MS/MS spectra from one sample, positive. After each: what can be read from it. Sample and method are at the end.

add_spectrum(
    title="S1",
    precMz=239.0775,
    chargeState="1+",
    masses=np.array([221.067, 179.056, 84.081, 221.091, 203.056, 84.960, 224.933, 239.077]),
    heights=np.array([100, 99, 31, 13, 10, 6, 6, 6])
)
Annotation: Likely formula C9H10N4O4 ([M+H]+, ion C9H11N4O4+). RT 0.4 min.
Chance of each structure for C9H10N4O4 [M+H]+: 0.07 6-[(1S,2R)-1,2-dihydroxypropyl]-1H-pteridine-2,4-dione, CC(O)C(O)c1cnc2[nH]c(=O)[nH]c(=O)c2n1; 0.04 O=c1[nH]c(C2OCC(O)C2O)nc2nc[nH]c12; 0.89 other
Annotated peaks: 239.077 C9H11N4O4+ precursor; 221.067 C9H9N4O3+ (H2O lost); 203.056 C9H7N4O2+ (2 H2O lost); 179.056 C7H7N4O2+ (C2H4O2 lost)

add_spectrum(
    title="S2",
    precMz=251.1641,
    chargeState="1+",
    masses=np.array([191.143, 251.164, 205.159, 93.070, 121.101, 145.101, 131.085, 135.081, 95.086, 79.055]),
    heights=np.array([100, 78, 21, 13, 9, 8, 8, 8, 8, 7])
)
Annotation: Composition C15H23O3+; not identified further. RT 4.0 min.
Annotated peaks: 251.164 C15H23O3+ precursor; 205.159 C14H21O+ (CH2O2 lost); 191.143 C13H19O+ (C2H4O2 lost); 145.101 C11H13+; 135.081 C9H11O+; 131.085 C10H11+; 121.101 C9H13+; 95.086 C7H11+; 93.070 C7H9+; 79.055 C6H7+

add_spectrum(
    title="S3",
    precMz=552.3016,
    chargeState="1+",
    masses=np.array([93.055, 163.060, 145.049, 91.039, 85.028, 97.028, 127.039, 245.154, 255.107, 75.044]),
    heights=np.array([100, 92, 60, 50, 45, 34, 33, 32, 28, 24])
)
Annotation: Likely formula C25H42O12 ([M+NH4]+, ion C25H46NO12+). RT 2.9 min.
Annotated peaks: 255.107 C9H19O8+; 245.154 C16H21O2+; 163.060 C6H11O5+; 145.049 C6H9O4+; 127.039 C6H7O3+; 97.028 C5H5O2+; 93.055 C3H9O3+; 91.039 C3H7O3+; 85.028 C4H5O2+; 75.044 C3H7O2+

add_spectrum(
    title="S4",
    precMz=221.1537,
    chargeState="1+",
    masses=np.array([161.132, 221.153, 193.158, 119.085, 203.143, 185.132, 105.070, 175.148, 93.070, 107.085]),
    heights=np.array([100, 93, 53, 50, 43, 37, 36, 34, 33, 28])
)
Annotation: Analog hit: Walleminone | C=C1CC(O)C(O)C(C)C(=O)CC2C1CC2(C)C | [M+H-H2O]+ | delta -14.0157 | -CH2. (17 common, 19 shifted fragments) Ion formula C14H21O2+. The formula is firmer than the structure. RT 3.2 min.
Annotated peaks: 221.153 C14H21O2+ precursor; 203.143 C14H19O+ (H2O lost); 185.132 C14H17+ (2 H2O lost); 175.148 C13H19+ (CH2O2 lost); 161.132 C12H17+ (C2H4O2 lost); 119.085 C9H11+; 107.085 C8H11+; 105.070 C8H9+; 93.070 C7H9+

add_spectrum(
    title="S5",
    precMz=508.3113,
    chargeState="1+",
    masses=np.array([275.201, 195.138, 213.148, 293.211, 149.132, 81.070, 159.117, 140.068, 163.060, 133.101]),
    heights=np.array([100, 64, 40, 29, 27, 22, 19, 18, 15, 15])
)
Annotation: Likely formula C24H42O10 ([M+NH4]+, ion C24H46NO10+). RT 3.2 min.
Annotated peaks: 275.201 C18H27O2+; 213.148 C12H21O3+; 195.138 C12H19O2+; 163.060 C6H11O5+; 159.117 C12H15+; 149.132 C11H17+; 133.101 C10H13+; 81.070 C6H9+

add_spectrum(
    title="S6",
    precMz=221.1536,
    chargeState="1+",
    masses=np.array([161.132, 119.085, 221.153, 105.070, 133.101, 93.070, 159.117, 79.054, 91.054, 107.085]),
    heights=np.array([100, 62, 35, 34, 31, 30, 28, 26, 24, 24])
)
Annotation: Composition C14H21O2+; not identified further. RT 3.8 min.
Annotated peaks: 221.153 C14H21O2+ precursor; 161.132 C12H17+ (C2H4O2 lost); 159.117 C12H15+ (C2H6O2 lost); 133.101 C10H13+ (C4H8O2 lost); 119.085 C9H11+; 107.085 C8H11+; 105.070 C8H9+; 93.070 C7H9+; 91.054 C7H7+; 79.054 C6H7+

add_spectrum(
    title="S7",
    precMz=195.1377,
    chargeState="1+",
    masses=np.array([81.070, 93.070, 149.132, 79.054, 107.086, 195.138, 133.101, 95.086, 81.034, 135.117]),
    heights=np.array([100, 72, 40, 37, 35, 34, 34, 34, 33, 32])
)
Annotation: Composition C12H19O2+; not identified further. RT 3.8 min.
Annotated peaks: 195.138 C12H19O2+ precursor; 149.132 C11H17+ (CH2O2 lost); 135.117 C10H15+ (C2H4O2 lost); 133.101 C10H13+ (C2H6O2 lost); 107.086 C8H11+ (C4H8O2 lost); 95.086 C7H11+; 93.070 C7H9+; 81.070 C6H9+; 81.034 C5H5O+; 79.054 C6H7+

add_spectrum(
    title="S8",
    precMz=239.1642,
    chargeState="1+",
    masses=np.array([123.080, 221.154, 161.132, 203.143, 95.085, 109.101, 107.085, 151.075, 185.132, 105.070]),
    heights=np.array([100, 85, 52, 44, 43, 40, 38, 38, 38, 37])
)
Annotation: Composition C14H23O3+; not identified further. RT 3.4 min.
Annotated peaks: 221.154 C14H21O2+ (H2O lost); 203.143 C14H19O+ (2 H2O lost); 185.132 C14H17+ (3 H2O lost); 161.132 C12H17+ (C2H6O3 lost); 151.075 C9H11O2+ (C5H12O lost); 123.080 C8H11O+; 109.101 C8H13+; 107.085 C8H11+; 105.070 C8H9+; 95.085 C7H11+

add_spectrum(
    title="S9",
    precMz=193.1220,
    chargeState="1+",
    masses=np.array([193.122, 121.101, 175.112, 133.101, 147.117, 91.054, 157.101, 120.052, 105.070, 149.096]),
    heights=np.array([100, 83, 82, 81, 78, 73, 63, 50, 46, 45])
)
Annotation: Composition C12H17O2+; not identified further. RT 3.6 min.
Annotated peaks: 193.122 C12H17O2+ precursor; 175.112 C12H15O+ (H2O lost); 157.101 C12H13+ (2 H2O lost); 149.096 C10H13O+ (C2H4O lost); 147.117 C11H15+ (CH2O2 lost); 133.101 C10H13+ (C2H4O2 lost); 121.101 C9H13+ (C3H4O2 lost); 105.070 C8H9+ (C4H8O2 lost); 91.054 C7H7+

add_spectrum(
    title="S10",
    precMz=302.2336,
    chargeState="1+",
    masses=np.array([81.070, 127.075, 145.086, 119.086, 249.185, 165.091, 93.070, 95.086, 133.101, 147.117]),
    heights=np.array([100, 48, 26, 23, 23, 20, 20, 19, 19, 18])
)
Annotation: Likely formula C16H28O4 ([M+NH4]+, ion C16H32NO4+). RT 4.1 min.
Annotated peaks: 249.185 C16H25O2+ (2 H2O + NH3 lost); 165.091 C10H13O2+; 147.117 C11H15+; 145.086 C7H13O3+; 133.101 C10H13+; 127.075 C7H11O2+; 119.086 C9H11+; 95.086 C7H11+; 93.070 C7H9+; 81.070 C6H9+

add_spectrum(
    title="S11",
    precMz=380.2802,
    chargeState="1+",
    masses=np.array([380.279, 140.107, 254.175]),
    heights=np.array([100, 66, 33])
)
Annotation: Best ion formula, uncertain: C22H38NO4+. RT 3.7 min.
Annotated peaks: 380.279 C22H38NO4+ precursor; 254.175 C14H24NO3+; 140.107 C8H14NO+

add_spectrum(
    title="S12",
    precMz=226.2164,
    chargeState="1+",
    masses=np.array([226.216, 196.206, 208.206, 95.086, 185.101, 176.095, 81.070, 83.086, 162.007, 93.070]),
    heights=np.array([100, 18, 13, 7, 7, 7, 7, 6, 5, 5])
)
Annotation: Composition C14H28NO+; not identified further. RT 3.8 min.
Annotated peaks: 226.216 C14H28NO+ precursor; 208.206 C14H26N+ (H2O lost); 196.206 C13H26N+ (CH2O lost); 95.086 C7H11+; 93.070 C7H9+; 83.086 C6H11+; 81.070 C6H9+

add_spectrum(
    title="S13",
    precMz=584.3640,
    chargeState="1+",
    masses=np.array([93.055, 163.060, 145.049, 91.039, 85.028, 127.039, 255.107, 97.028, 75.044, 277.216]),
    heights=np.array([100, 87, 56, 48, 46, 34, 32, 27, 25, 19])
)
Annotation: Likely formula C27H50O12 ([M+NH4]+, ion C27H54NO12+). RT 3.3 min.
Annotated peaks: 277.216 C18H29O2+; 255.107 C9H19O8+; 163.060 C6H11O5+; 145.049 C6H9O4+; 127.039 C6H7O3+; 97.028 C5H5O2+; 93.055 C3H9O3+; 91.039 C3H7O3+; 85.028 C4H5O2+; 75.044 C3H7O2+

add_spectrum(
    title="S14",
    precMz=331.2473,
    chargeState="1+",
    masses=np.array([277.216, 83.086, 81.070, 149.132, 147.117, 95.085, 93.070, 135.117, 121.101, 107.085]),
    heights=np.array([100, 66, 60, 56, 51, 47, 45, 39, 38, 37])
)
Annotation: Likely formula C18H34O5 ([M+H]+, ion C18H35O5+). Likely class: Fatty Acyls. RT 3.5 min.
Annotated peaks: 277.216 C18H29O2+ (3 H2O lost); 149.132 C11H17+; 147.117 C11H15+; 135.117 C10H15+; 121.101 C9H13+; 107.085 C8H11+; 95.085 C7H11+; 93.070 C7H9+; 83.086 C6H11+; 81.070 C6H9+

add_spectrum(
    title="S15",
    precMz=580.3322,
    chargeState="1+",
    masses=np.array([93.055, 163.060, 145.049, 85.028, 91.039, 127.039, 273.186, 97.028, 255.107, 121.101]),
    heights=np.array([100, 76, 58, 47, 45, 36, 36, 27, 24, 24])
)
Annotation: Likely formula C27H46O12 ([M+NH4]+, ion C27H50NO12+). RT 3.2 min.
Annotated peaks: 273.186 C18H25O2+; 255.107 C9H19O8+; 163.060 C6H11O5+; 145.049 C6H9O4+; 127.039 C6H7O3+; 121.101 C9H13+; 97.028 C5H5O2+; 93.055 C3H9O3+; 91.039 C3H7O3+; 85.028 C4H5O2+

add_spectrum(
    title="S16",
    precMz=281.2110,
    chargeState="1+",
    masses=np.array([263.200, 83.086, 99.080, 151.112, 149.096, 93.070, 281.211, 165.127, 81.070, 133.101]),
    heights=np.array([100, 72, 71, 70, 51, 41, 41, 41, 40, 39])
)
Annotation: Level 3: related to the [M+H]+ ion of 8-[3-oxo-2-[(E)-pent-2-enyl]cyclopenten-1-yl]octanoic acid, CCC=CCC1=C(CCCCCCCC(=O)O)CCC1=O, with -C (-12.0000 Da). 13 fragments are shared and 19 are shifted. Likely C17H28O3, observed as [M+H]+. The formula is firmer than the structure. RT 3.4 min.
Annotated peaks: 281.211 C17H29O3+ precursor; 263.200 C17H27O2+ (H2O lost); 165.127 C11H17O+; 151.112 C10H15O+; 149.096 C10H13O+; 133.101 C10H13+; 93.070 C7H9+; 83.086 C6H11+; 81.070 C6H9+

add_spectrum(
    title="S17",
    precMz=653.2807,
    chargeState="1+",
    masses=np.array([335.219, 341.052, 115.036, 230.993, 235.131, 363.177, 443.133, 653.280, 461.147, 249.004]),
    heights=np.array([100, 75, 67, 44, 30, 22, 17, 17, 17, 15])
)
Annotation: Ion C36H40F3N2O6+; neutral C36H39F3N2O6, RDBE 17; structure open. RT 3.1 min.
Annotated peaks: 653.280 C36H40F3N2O6+ precursor; 461.147 C27H20F3N2O2+; 235.131 C12H18F3O+; 115.036 C3H6F3O+

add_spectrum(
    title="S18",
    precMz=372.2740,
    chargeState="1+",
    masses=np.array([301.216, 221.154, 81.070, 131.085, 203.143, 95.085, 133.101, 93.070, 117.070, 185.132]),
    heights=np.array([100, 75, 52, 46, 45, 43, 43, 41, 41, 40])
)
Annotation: Likely formula C20H34O5 ([M+NH4]+, ion C20H38NO5+). RT 3.8 min.
Chance of each structure for C20H34O5 [M+NH4]+: 0.08 alprostadil, CCCCCC(O)C=CC1C(O)CC(=O)C1CCCCCCC(=O)O; 0.07 Prostaglandin H1, CCCCCC(O)C=CC1C2CC(OO2)C1CCCCCCC(=O)O; 0.06 CCC(O)C=CC1C(O)CC(O)C1CC=CCCCCCCC(=O)O; 0.79 other
Annotated peaks: 301.216 C20H29O2+ (H9NO3 lost); 203.143 C14H19O+; 185.132 C14H17+; 133.101 C10H13+; 131.085 C10H11+; 117.070 C9H9+; 95.085 C7H11+; 93.070 C7H9+; 81.070 C6H9+

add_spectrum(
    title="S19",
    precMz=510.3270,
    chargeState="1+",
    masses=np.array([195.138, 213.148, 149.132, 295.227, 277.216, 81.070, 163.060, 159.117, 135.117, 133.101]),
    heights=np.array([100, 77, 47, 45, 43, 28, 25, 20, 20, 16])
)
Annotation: Likely formula C24H44O10 ([M+NH4]+, ion C24H48NO10+). RT 3.4 min.
Annotated peaks: 277.216 C18H29O2+; 213.148 C12H21O3+; 195.138 C12H19O2+; 163.060 C6H11O5+; 159.117 C12H15+; 149.132 C11H17+; 135.117 C10H15+; 133.101 C10H13+; 81.070 C6H9+

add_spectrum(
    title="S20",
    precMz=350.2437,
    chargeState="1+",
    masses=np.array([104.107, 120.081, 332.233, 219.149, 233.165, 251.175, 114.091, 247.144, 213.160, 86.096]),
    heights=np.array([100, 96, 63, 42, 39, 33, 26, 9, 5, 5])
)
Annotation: Likely formula C19H31N3O3 ([M+H]+, ion C19H32N3O3+). RT 3.0 min.
Chance of each structure for C19H31N3O3 [M+H]+: 0.12 CC(C)C(CO)NC(=O)C(Cc1ccccc1)NC(=O)C(N)C(C)C (in silico); 0.88 other
Annotated peaks: 332.233 C19H30N3O2+ (H2O lost); 251.175 C14H23N2O2+ (C5H9NO lost); 247.144 C14H19N2O2+; 233.165 C14H21N2O+; 219.149 C13H19N2O+; 213.160 C11H21N2O2+; 120.081 C8H10N+; 114.091 C6H12NO+; 104.107 C5H14NO+; 86.096 C5H12N+

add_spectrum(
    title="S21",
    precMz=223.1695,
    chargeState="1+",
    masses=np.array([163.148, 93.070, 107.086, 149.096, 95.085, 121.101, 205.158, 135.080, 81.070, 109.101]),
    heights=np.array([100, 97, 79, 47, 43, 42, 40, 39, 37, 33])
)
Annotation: Composition C14H23O2+; not identified further. RT 4.0 min.
Annotated peaks: 205.158 C14H21O+ (H2O lost); 163.148 C12H19+ (C2H4O2 lost); 149.096 C10H13O+ (C4H10O lost); 135.080 C9H11O+ (C5H12O lost); 121.101 C9H13+; 109.101 C8H13+; 107.086 C8H11+; 95.085 C7H11+; 93.070 C7H9+; 81.070 C6H9+

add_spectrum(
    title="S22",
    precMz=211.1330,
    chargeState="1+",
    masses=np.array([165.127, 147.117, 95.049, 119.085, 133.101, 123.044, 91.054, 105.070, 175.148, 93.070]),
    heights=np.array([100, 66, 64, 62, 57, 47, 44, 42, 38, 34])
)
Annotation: Likely formula C12H18O3 ([M+H]+, ion C12H19O3+). RT 2.9 min.
Annotated peaks: 165.127 C11H17O+ (CH2O2 lost); 147.117 C11H15+ (CH2O2 + H2O lost); 133.101 C10H13+ (C2H6O3 lost); 123.044 C7H7O2+ (C5H12O lost); 119.085 C9H11+ (C3H8O3 lost); 105.070 C8H9+; 95.049 C6H7O+; 93.070 C7H9+; 91.054 C7H7+

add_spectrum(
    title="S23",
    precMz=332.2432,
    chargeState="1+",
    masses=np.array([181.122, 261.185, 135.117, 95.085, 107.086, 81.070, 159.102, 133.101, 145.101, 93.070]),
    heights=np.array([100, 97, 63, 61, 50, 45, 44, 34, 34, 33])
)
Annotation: Composition C17H34NO5+; not identified further. RT 3.3 min.
Annotated peaks: 261.185 C17H25O2+ (H9NO3 lost); 181.122 C11H17O2+; 159.102 C8H15O3+; 145.101 C11H13+; 135.117 C10H15+; 133.101 C10H13+; 107.086 C8H11+; 95.085 C7H11+; 93.070 C7H9+; 81.070 C6H9+

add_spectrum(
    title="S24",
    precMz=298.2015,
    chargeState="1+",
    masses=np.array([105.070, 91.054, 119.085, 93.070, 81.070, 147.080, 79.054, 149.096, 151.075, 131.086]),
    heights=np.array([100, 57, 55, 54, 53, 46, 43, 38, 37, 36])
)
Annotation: Composition C16H28NO4+; not identified further. RT 3.9 min.
Annotated peaks: 151.075 C9H11O2+; 149.096 C10H13O+; 147.080 C10H11O+; 131.086 C10H11+; 119.085 C9H11+; 105.070 C8H9+; 93.070 C7H9+; 91.054 C7H7+; 81.070 C6H9+; 79.054 C6H7+

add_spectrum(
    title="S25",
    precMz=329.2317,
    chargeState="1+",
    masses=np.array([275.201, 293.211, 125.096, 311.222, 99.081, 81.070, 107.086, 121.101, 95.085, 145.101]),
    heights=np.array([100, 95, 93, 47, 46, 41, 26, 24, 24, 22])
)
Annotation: Composition C18H33O5+; not identified further. Likely class: Fatty Acyls. RT 4.1 min.
Annotated peaks: 311.222 C18H31O4+ (H2O lost); 293.211 C18H29O3+ (2 H2O lost); 275.201 C18H27O2+ (3 H2O lost); 145.101 C11H13+; 125.096 C8H13O+; 121.101 C9H13+; 107.086 C8H11+; 99.081 C6H11O+; 95.085 C7H11+; 81.070 C6H9+

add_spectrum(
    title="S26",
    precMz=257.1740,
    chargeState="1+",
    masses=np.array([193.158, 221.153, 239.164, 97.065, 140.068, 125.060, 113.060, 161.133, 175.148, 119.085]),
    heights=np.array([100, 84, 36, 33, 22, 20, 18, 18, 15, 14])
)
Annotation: Composition C14H25O4+; not identified further. RT 3.2 min.
Annotated peaks: 239.164 C14H23O3+ (H2O lost); 221.153 C14H21O2+ (2 H2O lost); 193.158 C13H21O+ (CH2O2 + H2O lost); 175.148 C13H19+ (CH6O4 lost); 161.133 C12H17+ (C2H8O4 lost); 125.060 C7H9O2+; 119.085 C9H11+; 113.060 C6H9O2+; 97.065 C6H9O+

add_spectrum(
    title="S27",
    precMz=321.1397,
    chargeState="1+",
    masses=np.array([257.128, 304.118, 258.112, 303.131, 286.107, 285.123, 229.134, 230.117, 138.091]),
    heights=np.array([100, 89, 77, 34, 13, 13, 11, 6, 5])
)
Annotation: Not annotated. RT 2.9 min.

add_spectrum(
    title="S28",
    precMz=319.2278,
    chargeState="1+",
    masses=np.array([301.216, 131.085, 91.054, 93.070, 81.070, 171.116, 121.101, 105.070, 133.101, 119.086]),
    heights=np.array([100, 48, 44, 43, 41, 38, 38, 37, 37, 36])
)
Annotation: Composition C20H31O3+; not identified further. RT 4.1 min.
Annotated peaks: 301.216 C20H29O2+ (H2O lost); 171.116 C13H15+; 133.101 C10H13+; 131.085 C10H11+; 121.101 C9H13+; 119.086 C9H11+; 105.070 C8H9+; 93.070 C7H9+; 91.054 C7H7+; 81.070 C6H9+

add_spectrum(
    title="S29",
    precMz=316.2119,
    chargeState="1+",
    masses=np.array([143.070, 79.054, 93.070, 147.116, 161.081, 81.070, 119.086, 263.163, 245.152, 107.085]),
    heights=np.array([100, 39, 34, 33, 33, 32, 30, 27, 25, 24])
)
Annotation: Likely formula C16H26O5 ([M+NH4]+, ion C16H30NO5+). RT 3.2 min.
Annotated peaks: 263.163 C16H23O3+ (2 H2O + NH3 lost); 161.081 C7H13O4+; 147.116 C11H15+; 143.070 C7H11O3+; 119.086 C9H11+; 107.085 C8H11+; 93.070 C7H9+; 81.070 C6H9+; 79.054 C6H7+

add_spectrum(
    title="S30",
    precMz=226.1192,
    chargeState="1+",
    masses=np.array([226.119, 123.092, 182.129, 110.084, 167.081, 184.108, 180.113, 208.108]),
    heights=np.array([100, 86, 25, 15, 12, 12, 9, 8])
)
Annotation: Likely formula C10H15N3O3 ([M+H]+, ion C10H16N3O3+). Likely class: Carboxylic acids and derivatives. RT 0.3 min.
Chance of each structure for C10H15N3O3 [M+H]+: 0.14 CC(=O)NC(Cc1cnc(C)n1C)C(=O)O (in silico); 0.03 CC(=O)NC(Cc1c(C)ncn1C)C(=O)O (in silico); 0.83 other
Annotated peaks: 226.119 C10H16N3O3+ precursor; 208.108 C10H14N3O2+ (H2O lost); 184.108 C8H14N3O2+ (C2H2O lost); 182.129 C9H16N3O+ (CO2 lost); 180.113 C9H14N3O+ (CH2O2 lost); 167.081 C8H11N2O2+ (C2H5NO lost); 123.092 C7H11N2+

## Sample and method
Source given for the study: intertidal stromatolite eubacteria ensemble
Mass spectrometer: Q Exactive
Preparation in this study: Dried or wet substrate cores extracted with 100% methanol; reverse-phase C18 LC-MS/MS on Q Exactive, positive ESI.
Material: stromatolite substrate core
Extract: methanol (100%)
Setting: Middle of pool
Method: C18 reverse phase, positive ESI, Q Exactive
Core depth: bottom
Time: day 2
Project: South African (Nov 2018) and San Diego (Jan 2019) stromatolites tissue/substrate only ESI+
